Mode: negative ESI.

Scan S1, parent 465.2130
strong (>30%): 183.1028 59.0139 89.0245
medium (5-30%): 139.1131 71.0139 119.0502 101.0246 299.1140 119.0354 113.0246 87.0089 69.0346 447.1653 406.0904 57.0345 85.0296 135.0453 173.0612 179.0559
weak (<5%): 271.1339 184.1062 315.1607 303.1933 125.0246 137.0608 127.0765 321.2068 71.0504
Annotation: Ion C24H33O9-, likely [M-H]- of C24H34O9; structure open. Confidence 0.96. Collision energy 27.5.

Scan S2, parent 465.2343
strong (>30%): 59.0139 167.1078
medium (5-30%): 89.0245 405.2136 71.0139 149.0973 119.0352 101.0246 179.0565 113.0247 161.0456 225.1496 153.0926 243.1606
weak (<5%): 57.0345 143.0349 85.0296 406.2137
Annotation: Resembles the [M+HCOO]- spectrum of a known compound (CC(O)C=CC1(O)C(C)C(OC2OC(CO)C(O)C(O)C2O)C(O)CC1(C)C, m/z 451.2185); the precursor differs by +CH2. Ion C21H37O11-, neutral C20H36O9. Suggests one more CH2 (methylated form or homolog). The scaffold is a hypothesis. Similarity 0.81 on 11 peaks. Collision energy 27.5.

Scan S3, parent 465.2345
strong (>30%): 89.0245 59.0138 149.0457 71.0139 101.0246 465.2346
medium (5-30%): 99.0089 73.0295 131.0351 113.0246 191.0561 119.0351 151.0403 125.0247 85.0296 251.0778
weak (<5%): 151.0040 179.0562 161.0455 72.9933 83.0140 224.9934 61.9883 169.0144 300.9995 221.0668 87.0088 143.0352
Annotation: Ion C21H37O11-, likely [M-H]- of C21H38O11; structure open. Confidence 0.96. Collision energy 27.5.

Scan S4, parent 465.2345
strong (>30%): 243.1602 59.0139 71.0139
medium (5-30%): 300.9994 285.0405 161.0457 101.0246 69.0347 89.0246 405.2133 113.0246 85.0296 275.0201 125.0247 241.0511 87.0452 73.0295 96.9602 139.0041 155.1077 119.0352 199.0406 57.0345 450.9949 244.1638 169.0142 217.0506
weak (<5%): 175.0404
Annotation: Ion C21H37O11-, likely [M+CH3COO]- of C19H34O9; structure open. Confidence 0.97. Collision energy 27.5.
Candidates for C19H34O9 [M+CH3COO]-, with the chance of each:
  CC(C=CC1(O)C(C)(C)CCC(O)C1(C)O)OC1OC(CO)C(O)C(O)C1O: 7%
  CC(O)C=CC1(O)C(C)C(O)C(OC2OC(CO)C(O)C(O)C2O)CC1(C)C: 5%
  other: 88%

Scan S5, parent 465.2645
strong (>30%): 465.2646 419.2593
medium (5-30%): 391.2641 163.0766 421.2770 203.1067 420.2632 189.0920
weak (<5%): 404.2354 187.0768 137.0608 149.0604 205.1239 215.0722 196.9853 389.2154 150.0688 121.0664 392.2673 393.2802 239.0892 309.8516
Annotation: Composition C29H37O5-; not identified further. Confidence 0.97. Collision energy 27.5.

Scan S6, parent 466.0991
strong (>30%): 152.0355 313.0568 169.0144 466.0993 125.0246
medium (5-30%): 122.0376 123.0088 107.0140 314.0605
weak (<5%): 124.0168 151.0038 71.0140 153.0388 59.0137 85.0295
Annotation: Composition C20H20NO12-; not identified further. Class: Benzene and substituted derivatives. Confidence 0.99. Collision energy 27.5.

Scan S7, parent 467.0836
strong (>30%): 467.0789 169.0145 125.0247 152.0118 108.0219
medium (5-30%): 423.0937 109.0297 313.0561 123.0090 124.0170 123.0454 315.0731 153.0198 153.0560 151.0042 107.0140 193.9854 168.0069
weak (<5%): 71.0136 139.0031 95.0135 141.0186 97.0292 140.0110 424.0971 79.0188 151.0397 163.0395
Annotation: Not annotated. Collision energy 27.5.

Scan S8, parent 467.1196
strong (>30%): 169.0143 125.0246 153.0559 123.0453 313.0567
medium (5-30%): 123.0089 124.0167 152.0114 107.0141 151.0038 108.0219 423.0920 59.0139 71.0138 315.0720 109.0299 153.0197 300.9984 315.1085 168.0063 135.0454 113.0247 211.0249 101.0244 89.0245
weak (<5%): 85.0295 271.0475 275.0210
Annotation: Unknown. Collision energy 27.5.

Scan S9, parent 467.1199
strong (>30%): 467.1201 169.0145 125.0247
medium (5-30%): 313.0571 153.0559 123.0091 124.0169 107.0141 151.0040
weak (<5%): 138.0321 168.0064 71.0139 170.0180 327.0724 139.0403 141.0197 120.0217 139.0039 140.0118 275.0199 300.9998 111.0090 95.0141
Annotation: Composition C21H23O12-; not identified further. Confidence 1.00. Collision energy 27.5.

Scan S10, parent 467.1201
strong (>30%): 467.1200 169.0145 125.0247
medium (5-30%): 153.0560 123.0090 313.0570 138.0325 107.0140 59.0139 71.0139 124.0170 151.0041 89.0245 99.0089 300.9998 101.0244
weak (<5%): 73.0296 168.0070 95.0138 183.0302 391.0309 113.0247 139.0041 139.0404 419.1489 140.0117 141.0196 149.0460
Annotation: Composition C21H23O12-; not identified further. Confidence 1.00. Collision energy 27.5.

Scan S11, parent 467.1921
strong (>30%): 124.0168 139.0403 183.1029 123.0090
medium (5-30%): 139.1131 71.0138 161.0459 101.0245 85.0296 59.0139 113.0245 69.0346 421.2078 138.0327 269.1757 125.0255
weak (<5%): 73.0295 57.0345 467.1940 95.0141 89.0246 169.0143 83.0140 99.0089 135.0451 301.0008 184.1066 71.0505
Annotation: Ion C23H31O10-, likely [M-H]- of C23H32O10; structure open. Class: Saccharolipids. Confidence 0.96. Collision energy 27.5.

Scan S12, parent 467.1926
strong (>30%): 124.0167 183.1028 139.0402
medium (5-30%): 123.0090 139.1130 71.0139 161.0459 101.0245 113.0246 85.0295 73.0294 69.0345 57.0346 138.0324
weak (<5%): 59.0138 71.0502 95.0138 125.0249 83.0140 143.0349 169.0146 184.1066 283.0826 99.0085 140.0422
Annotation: Ion C23H31O10-, likely [M-H]- of C23H32O10; structure open. Class: Saccharolipids. Confidence 0.97. Collision energy 27.5.

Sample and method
Species named by the depositors: Stachyurus yunnanensis
Mass spectrometer: Q Exactive
Dataset: Reference metabolome of Stachyurus yunnanensis, several tissues, redundant spectra removed
